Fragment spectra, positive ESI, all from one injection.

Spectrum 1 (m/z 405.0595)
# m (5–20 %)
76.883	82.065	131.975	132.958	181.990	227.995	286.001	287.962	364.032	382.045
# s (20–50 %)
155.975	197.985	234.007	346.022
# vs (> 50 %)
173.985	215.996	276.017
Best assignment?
Best formula C14H16N2O10S as [M+H]+; not identified further. tR 7.1 min.
Fragment ions: 82.065 = C5H8N+; 131.975 = C3H2NO3S+; 132.958 = C3HO4S+; 173.985 = C5H4NO4S+; 181.990 = C7H4NO3S+; 197.985 = C7H4NO4S+; 215.996 = C7H6NO5S+ loss of C7H11NO5; 227.995 = C8H6NO5S+ loss of C6H11NO5; 234.007 = C7H8NO6S+ loss of C7H9NO4; 276.017 = C9H10NO7S+ loss of C5H7NO3; 286.001 = C10H8NO7S+ loss of C4H9NO3; 346.022 = C12H12NO9S+ loss of C2H5NO; 364.032 = C12H14NO10S+ loss of C2H3N

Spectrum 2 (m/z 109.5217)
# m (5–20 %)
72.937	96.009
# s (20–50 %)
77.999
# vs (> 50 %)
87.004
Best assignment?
No confident match or formula. tR 6.1 min.

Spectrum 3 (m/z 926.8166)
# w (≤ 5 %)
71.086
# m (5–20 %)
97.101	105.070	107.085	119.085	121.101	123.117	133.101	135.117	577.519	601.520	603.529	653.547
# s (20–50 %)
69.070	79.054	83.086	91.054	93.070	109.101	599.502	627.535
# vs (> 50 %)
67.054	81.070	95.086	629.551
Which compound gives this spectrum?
Level 3: TG 56:5 | C59H104O6 | [M+NH4]+. tR 5.1 min.
Fragment ions: 67.054 = C5H7+; 69.070 = C5H9+; 71.086 = C5H11+; 79.054 = C6H7+; 81.070 = C6H9+; 83.086 = C6H11+; 91.054 = C7H7+; 93.070 = C7H9+; 95.086 = C7H11+; 97.101 = C7H13+; 105.070 = C8H9+; 107.085 = C8H11+; 109.101 = C8H13+; 119.085 = C9H11+; 121.101 = C9H13+; 123.117 = C9H15+; 133.101 = C10H13+; 135.117 = C10H15+; 577.519 = C37H69O4+; 599.502 = C39H67O4+; 601.520 = C39H69O4+; 627.535 = C41H71O4+; 629.551 = C41H73O4+

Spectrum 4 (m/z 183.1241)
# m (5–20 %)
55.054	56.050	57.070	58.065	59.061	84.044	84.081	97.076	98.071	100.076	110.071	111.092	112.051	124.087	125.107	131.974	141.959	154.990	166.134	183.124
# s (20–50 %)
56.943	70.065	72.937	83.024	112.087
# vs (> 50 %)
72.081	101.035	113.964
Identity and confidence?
Ion formula C8H15N4O+; adduct and structure open. This ion alone may not settle the call. tR 5.4 min.
Fragment ions: 55.054 = C4H7+ loss of C4H8N4O; 56.050 = C3H6N+ loss of C5H9N3O; 57.070 = C4H9+ loss of C4H6N4O; 58.065 = C3H8N+ loss of C5H7N3O; 59.061 = C2H7N2+ loss of C6H8N2O; 70.065 = C4H8N+ loss of C4H7N3O; 72.081 = C4H10N+ loss of C4H5N3O; 83.024 = C3H3N2O+ loss of C5H12N2; 84.044 = C4H6NO+ loss of C4H9N3; 84.081 = C5H10N+ loss of C3H5N3O; 97.076 = C5H9N2+ loss of C3H6N2O; 98.071 = C4H8N3+ loss of C4H7NO; 100.076 = C5H10NO+ loss of C3H5N3; 110.071 = C5H8N3+ loss of C3H7NO; 111.092 = C6H11N2+ loss of C2H4N2O; 112.051 = C4H6N3O+ loss of C4H9N; 112.087 = C5H10N3+ loss of C3H5NO; 124.087 = C6H10N3+ loss of C2H5NO; 125.107 = C7H13N2+ loss of CH2N2O; 183.124 = C8H15N4O+ (precursor)

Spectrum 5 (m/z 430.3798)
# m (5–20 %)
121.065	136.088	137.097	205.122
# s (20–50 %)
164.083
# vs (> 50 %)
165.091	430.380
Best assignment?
Unassigned. tR 4.1 min.

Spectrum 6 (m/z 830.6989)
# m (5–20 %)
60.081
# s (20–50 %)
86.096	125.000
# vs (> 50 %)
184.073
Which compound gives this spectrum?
Lipid: PC O-40:1 (C48H96NO7P, [M+H]+). tR 3.6 min.
Fragment ions: 60.081 = C3H10N+; 86.096 = C5H12N+; 125.000 = C2H6O4P+; 184.073 = C5H15NO4P+

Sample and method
Organism: Mus musculus
Acquired on: Q Exactive
Study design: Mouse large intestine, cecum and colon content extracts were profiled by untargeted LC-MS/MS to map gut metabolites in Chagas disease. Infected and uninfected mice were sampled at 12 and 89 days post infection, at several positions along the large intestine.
Setting: 5 cm from anus
Time: 89 days post infection
Health: Chagas disease
Method: reverse phase C8, positive ESI, Q Exactive Plus, ddMS2
Treatment: Trypanosoma cruzi infection
Material: large intestine tissue
Title: Mice GIMap Large-Intestine Positive
MassIVE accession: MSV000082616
